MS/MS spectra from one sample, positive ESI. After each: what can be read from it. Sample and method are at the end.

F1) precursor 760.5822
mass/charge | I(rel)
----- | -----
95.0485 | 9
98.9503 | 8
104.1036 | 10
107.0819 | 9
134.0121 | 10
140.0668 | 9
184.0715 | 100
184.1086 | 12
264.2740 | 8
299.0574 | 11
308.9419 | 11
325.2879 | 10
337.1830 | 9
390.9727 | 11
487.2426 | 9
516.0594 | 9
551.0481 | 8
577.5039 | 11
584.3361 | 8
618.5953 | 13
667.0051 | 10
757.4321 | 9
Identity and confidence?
PC 34:1, C42H82NO8P, [M+H]+; phosphatidylcholine by its class-specific fragments. Only the total of carbons and double bonds is known. Eluted at 6.6 min.
Assigned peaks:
325.2879 C24H37+
184.1086 C6H19NO3P+
95.0485 C6H7O+

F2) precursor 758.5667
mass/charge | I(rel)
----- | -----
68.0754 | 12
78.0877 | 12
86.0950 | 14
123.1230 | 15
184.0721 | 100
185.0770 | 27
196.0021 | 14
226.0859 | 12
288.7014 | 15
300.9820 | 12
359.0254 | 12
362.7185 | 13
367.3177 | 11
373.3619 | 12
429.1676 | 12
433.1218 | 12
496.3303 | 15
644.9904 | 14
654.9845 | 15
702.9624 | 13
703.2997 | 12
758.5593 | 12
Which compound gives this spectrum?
Fragments are those of a phosphatidylcholine. Mass fits PC 34:2, C42H80NO8P, as [M+H]+. Sum composition; the individual chains are not resolved. Eluted at 6.7 min.
Assigned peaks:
758.5593 C42H81NO8P+ (precursor)
367.3177 C23H43O3+
226.0859 C14H12NO2+
86.0950 C5H12N+

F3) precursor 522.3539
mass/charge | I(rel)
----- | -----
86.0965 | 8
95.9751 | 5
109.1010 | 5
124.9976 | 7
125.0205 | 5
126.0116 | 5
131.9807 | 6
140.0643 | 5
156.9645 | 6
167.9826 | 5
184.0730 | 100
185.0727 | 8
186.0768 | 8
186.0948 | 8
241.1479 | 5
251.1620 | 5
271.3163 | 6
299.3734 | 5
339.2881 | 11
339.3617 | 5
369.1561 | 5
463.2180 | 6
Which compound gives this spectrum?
The ion is C26H53NO7P+. (p = 0.98). Eluted at 6.8 min.
Assigned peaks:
339.3617 C23H47O+
339.2881 C21H39O3+
251.1620 C15H23O3+
109.1010 C8H13+
86.0965 C5H12N+

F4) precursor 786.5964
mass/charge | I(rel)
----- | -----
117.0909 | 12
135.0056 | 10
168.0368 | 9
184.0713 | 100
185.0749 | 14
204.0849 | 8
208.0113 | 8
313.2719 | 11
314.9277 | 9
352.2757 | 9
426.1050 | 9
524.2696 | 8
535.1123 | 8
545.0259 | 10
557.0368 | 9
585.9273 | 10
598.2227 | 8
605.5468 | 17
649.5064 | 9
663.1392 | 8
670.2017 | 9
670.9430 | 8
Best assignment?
phosphatidylcholine; PC 36:2; C44H84NO8P; [M+H]+. Sum composition; the individual chains are not resolved. Eluted at 6.8 min.
Assigned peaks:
605.5468 C39H73O4+
313.2719 C19H37O3+
204.0849 C8H14NO5+
117.0909 C6H13O2+

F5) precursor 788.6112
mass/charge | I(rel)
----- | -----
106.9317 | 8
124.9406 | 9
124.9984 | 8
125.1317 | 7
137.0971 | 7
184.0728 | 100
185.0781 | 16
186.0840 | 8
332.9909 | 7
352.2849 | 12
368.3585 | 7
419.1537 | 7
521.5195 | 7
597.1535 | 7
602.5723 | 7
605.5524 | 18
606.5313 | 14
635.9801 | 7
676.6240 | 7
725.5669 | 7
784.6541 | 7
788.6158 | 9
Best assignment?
PC 36:1, C44H86NO8P, [M+H]+; phosphatidylcholine by its class-specific fragments. Only the total of carbons and double bonds is known. Eluted at 7.0 min.
Assigned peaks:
788.6158 C44H87NO8P+ (precursor)
676.6240 C43H82NO4+
605.5524 C39H73O4+
352.2849 C21H38NO3+
125.1317 C9H17+
124.9984 C2H6O4P+

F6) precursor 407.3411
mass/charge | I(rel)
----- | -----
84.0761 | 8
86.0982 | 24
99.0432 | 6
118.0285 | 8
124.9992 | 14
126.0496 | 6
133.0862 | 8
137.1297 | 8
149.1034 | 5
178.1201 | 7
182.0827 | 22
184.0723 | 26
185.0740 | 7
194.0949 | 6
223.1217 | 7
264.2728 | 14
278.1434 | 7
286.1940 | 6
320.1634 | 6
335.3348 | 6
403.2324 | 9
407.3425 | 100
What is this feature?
Unassigned. Eluted at 8.6 min.

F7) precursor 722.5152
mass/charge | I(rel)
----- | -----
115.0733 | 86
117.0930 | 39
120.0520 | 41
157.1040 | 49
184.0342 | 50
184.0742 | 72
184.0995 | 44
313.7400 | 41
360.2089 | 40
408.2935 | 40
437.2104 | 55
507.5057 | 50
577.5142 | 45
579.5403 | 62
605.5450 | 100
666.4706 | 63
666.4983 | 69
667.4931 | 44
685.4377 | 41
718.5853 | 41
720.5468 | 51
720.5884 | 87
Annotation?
Precursor ion composition C41H73NO7P+; no structure assigned. Eluted at 10.7 min.
Assigned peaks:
605.5450 C39H73O4+
577.5142 C37H69O4+
437.2104 C23H34O6P+

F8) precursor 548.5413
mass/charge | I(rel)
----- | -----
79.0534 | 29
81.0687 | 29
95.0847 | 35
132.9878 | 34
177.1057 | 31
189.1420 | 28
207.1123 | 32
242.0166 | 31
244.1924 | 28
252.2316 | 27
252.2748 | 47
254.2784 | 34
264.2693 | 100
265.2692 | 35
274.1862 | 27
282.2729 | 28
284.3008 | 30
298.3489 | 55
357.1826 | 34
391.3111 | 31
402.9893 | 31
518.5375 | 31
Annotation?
[M+H-H2O]+ of Cer 18:1;O2/18:0, C36H71NO3 (rule-based lipid annotation). Eluted at 11.0 min.
Assigned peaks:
264.2693 C18H34N+
252.2316 C16H30NO+
95.0847 C7H11+
81.0687 C6H9+
79.0534 C6H7+

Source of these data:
Study organism: Homo sapiens
Acquired on: maXis
Preparation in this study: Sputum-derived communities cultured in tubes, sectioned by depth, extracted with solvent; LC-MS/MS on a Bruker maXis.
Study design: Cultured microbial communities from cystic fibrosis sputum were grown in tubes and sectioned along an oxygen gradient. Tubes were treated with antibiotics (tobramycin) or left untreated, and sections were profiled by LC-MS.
Material: sputum culture section
Treatment: untreated
Data set: 3D WinCF Tubes
Keywords: cystic fibrosis
